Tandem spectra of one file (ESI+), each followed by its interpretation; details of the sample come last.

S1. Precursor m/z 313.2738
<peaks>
m/z:313.2737 ab:100 assignment:precursor
m/z:85.1012 ab:18 assignment:C6H13+
m/z:71.0857 ab:15 assignment:C5H11+
m/z:57.0701 ab:15 assignment:C4H9+
m/z:95.0857 ab:13 assignment:C7H11+
m/z:83.0857 ab:11 assignment:C6H11+
m/z:257.2481 ab:7 assignment:C16H33O2+
m/z:81.0700 ab:5 assignment:C6H9+
m/z:109.1016 ab:5 assignment:C8H13+
m/z:57.0338 ab:3 assignment:C3H5O+
m/z:69.0700 ab:3 assignment:C5H9+
m/z:156.8746 ab:2
m/z:281.9592 ab:2
m/z:60.0874 ab:2
m/z:136.0844 ab:2
</peaks>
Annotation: Composition C19H37O3+; not identified further. Likely class: Glycerolipids. Estimated probability 1.00.

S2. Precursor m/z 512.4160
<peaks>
m/z:133.0859 ab:100 assignment:C6H13O3+
m/z:327.2005 ab:84 assignment:C14H31O8+
m/z:89.0599 ab:72 assignment:C4H9O2+
m/z:177.1125 ab:48 assignment:C8H17O4+
m/z:283.2632 ab:16
m/z:129.0548 ab:16 assignment:C6H9O3+
m/z:85.1013 ab:15 assignment:C6H13+
m/z:256.2647 ab:12
m/z:57.0702 ab:12 assignment:C4H9+
m/z:71.0858 ab:11 assignment:C5H11+
m/z:283.1728 ab:10
m/z:396.7920 ab:10
m/z:239.1490 ab:9 assignment:C10H23O6+
m/z:274.1254 ab:9
m/z:204.0871 ab:9 assignment:C8H14NO5+
m/z:108.9906 ab:8
m/z:93.0084 ab:8
</peaks>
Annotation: C26H58NO8+; most likely C26H54O8 as [M+NH4]+. No structure assigned. Likely class: Organooxygen compounds. Estimated probability 0.92.
Candidates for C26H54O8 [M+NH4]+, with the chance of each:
- Dodecylheptaglycol, CCCCCCCCCCCCOCCOCCOCCOCCOCCOCCOCCO (30%)
- CCCCCCCCCCC(C)OCCOCCOCCOCCOCCOCCOCCO (in silico) (5%)
- other (65%)

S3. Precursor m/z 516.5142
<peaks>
m/z:250.2528 ab:100 assignment:C17H32N+
m/z:102.1279 ab:11 assignment:C6H16N+
</peaks>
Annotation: Composition C35H66NO+; not identified further. Estimated probability 0.91.

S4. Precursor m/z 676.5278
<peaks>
m/z:313.2740 ab:100 assignment:C19H37O3+
m/z:364.2615 ab:23 assignment:C18H39NO4P+
m/z:285.2425 ab:17 assignment:C17H33O3+
m/z:541.9290 ab:4
m/z:57.0703 ab:4 assignment:C4H9+
m/z:71.0856 ab:4
m/z:604.6932 ab:4
m/z:497.3097 ab:4
m/z:109.1012 ab:3
m/z:342.9113 ab:3
m/z:275.0129 ab:3
</peaks>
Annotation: C37H75NO7P+; most likely C37H74NO7P as [M+H]+. No structure assigned. Likely class: Glycerophospholipids. Estimated probability 0.96.

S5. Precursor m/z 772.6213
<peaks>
m/z:184.0734 ab:100 assignment:C5H15NO4P+
</peaks>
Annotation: Lipid PC O-36:2 (C44H86NO7P, [M+H]+); chains and positions are not fixed. Estimated probability 0.99.

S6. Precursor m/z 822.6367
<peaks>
m/z:184.0734 ab:100 assignment:C5H15NO4P+
</peaks>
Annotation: [M+H]+ of PC O-40:5, C48H88NO7P (rule-based lipid annotation).

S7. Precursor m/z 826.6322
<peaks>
m/z:184.0734 ab:100 assignment:C5H15NO4P+
</peaks>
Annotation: Composition C47H89NO8P+; not identified further. Likely class: Glycerophospholipids. Estimated probability 0.92.

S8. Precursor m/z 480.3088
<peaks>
m/z:339.2892 ab:100 assignment:C21H39O3+
</peaks>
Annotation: Fragments are those of a lysophosphatidylethanolamine. Mass fits LPE 18:1, C23H46NO7P, as [M+H]+. The chain is known only by its carbons and double bonds.

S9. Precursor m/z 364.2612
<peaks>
m/z:364.2609 ab:100 assignment:precursor
m/z:266.2845 ab:62 assignment:C18H36N+
m/z:266.2563 ab:3
m/z:209.8797 ab:2
</peaks>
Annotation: Composition C18H39NO4P+; not identified further. Estimated probability 0.92.

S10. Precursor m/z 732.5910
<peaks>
m/z:591.5349 ab:100 assignment:C38H71O4+
m/z:184.0734 ab:94 assignment:C5H15NO4P+
m/z:95.0855 ab:6 assignment:C7H11+
m/z:592.5408 ab:5
m/z:265.2534 ab:4 assignment:C18H33O+
m/z:97.1013 ab:4
m/z:83.0855 ab:3
m/z:81.0700 ab:3
m/z:109.1014 ab:3
</peaks>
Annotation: [M+H]+ of PC O-33:1, C41H82NO7P (rule-based lipid annotation).

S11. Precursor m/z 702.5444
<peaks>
m/z:339.2893 ab:100 assignment:C21H39O3+
m/z:364.2608 ab:23 assignment:C18H39NO4P+
m/z:311.2579 ab:8 assignment:C19H35O3+
m/z:95.0855 ab:4 assignment:C7H11+
m/z:266.2840 ab:4 assignment:C18H36N+
m/z:279.2682 ab:4
m/z:121.1011 ab:3
m/z:313.2736 ab:3
m/z:83.0855 ab:3
m/z:135.1167 ab:3
m/z:81.0699 ab:3
m/z:97.1012 ab:3
m/z:265.2522 ab:3
</peaks>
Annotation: C39H77NO7P+; most likely C39H76NO7P as [M+H]+. No structure assigned. Estimated probability 0.98.

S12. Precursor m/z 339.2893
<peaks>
m/z:339.2891 ab:100 assignment:precursor
m/z:97.1013 ab:20 assignment:C7H13+
m/z:95.0858 ab:18 assignment:C7H11+
m/z:83.0856 ab:17 assignment:C6H11+
m/z:69.0701 ab:14 assignment:C5H9+
m/z:322.3191 ab:13
m/z:81.0699 ab:13 assignment:C6H9+
m/z:304.3080 ab:12
m/z:109.1012 ab:12 assignment:C8H13+
m/z:121.1012 ab:11 assignment:C9H13+
m/z:57.0702 ab:10 assignment:C4H9+
m/z:135.1168 ab:5 assignment:C10H15+
m/z:71.0857 ab:5 assignment:C5H11+
m/z:111.1169 ab:5 assignment:C8H15+
m/z:123.1169 ab:5 assignment:C9H15+
m/z:247.2419 ab:4 assignment:C18H31+
m/z:111.0805 ab:4 assignment:C7H11O+
m/z:85.1013 ab:4 assignment:C6H13+
m/z:67.0544 ab:3 assignment:C5H7+
m/z:265.2541 ab:3
m/z:112.1201 ab:3
m/z:98.9609 ab:3
m/z:57.0339 ab:3 assignment:C3H5O+
m/z:93.0698 ab:3 assignment:C7H9+
m/z:72.8745 ab:3
m/z:135.1662 ab:2
m/z:54.9273 ab:2
m/z:53.9679 ab:2
</peaks>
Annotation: Composition C21H39O3+; not identified further. Likely class: Glycerolipids. May be an in-source fragment. Estimated probability 1.00.

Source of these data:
Species: Homo sapiens
Mass spectrometer: Thermo Q Exactive Orbitrap
Sample: genotype: THEM6 knockout 1 (CRISPR); extract: butanol-methanol 1:1; strain: 22Rv1; material: prostate cancer cells; chromatography: Reversed phase; Acquity CSH C18 (100 x 2.1mm, 1.7um)
Study: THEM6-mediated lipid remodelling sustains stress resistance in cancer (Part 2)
